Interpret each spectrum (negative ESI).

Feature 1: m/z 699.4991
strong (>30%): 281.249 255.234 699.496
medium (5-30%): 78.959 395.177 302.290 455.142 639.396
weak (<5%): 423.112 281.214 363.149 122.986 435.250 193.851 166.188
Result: Ion C39H72O8P-, likely [M-H]- of C39H73O8P; structure open. Likely class: Glycerophospholipids. Retention time: 16.1 min. Collision energy 40.

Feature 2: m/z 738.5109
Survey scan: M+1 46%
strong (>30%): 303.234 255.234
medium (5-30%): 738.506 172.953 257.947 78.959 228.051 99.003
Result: Lipid PE 36:4 (C41H74NO8P, [M-H]-); chains and positions are not fixed. Retention time: 16.4 min. Collision energy 40.

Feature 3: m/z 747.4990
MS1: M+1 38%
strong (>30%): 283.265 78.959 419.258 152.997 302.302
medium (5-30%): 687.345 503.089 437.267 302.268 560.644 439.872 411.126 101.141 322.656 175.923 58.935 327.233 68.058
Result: Lipid: PA 18:0_22:6 (C43H73O8P, [M-H]-). Retention time: 15.5 min. Collision energy 40.

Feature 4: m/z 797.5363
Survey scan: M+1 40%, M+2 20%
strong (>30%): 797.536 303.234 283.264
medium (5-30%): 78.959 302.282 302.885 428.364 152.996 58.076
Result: Fragments are those of a phosphatidylglycerol (or its isomer BMP). Mass fits PG 18:0_20:4, C44H79O10P, as [M-H]-. Retention time: 15.4 min. Collision energy 40.

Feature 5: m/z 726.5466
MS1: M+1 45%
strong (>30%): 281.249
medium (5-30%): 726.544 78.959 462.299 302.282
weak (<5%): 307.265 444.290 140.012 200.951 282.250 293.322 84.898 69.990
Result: Lipid PE O-36:3 (C41H78NO7P, [M-H]-); chains and positions are not fixed. Retention time: 16.7 min. Collision energy 40.

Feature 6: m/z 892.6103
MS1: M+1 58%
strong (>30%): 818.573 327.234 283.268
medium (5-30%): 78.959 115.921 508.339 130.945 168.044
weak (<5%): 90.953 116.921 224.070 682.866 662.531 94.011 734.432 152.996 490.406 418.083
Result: Ion C50H87NO10P-, likely [M+CH3COO]- of C48H84NO8P; structure open. Likely class: Glycerophospholipids. Retention time: 16.0 min. Collision energy 40.

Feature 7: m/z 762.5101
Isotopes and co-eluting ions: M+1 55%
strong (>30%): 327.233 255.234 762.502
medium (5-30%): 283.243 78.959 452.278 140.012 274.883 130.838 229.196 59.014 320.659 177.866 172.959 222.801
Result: Level 3: PE 16:0_22:6 | C43H74NO8P | [M-H]-. Retention time: 16.2 min. Collision energy 40.

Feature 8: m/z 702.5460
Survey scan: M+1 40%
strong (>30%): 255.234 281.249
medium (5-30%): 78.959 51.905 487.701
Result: Ion formula C39H77NO7P-; adduct and structure open. Likely class: Glycerophospholipids. Retention time: 16.5 min. Collision energy 40.

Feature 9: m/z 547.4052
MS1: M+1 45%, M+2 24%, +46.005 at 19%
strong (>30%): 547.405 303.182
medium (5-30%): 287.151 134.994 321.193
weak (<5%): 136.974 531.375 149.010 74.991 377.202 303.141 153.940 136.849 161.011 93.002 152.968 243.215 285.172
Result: The ion is best explained as C30H59O6S-. Retention time: 16.3 min. Collision energy 40.

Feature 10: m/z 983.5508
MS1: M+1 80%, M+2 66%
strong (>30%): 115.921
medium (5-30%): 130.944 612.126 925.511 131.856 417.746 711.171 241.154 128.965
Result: Unassigned. Retention time: 16.3 min. Collision energy 40.

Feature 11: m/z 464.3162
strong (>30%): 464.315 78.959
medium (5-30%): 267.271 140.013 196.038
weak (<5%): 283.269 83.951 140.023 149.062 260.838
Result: Ion formula C23H47NO6P-; adduct and structure open. Likely class: Glycerophospholipids. Retention time: 15.4 min. Collision energy 40.

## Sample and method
Organism or sample type: Mus musculus
Mass spectrometer: Thermo Q Exactive HF hybrid Orbitrap
Study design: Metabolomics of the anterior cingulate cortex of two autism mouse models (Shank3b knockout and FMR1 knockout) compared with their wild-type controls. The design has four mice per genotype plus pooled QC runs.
This injection: material: anterior cingulate cortex; genotype: FMR1 knockout; chromatography: Reversed phase; Thermo Hypersil GOLD aQ (100 x 2.1mm,1.9um); sample source: Anterior Cingulate Cortex; treatment: KO
Data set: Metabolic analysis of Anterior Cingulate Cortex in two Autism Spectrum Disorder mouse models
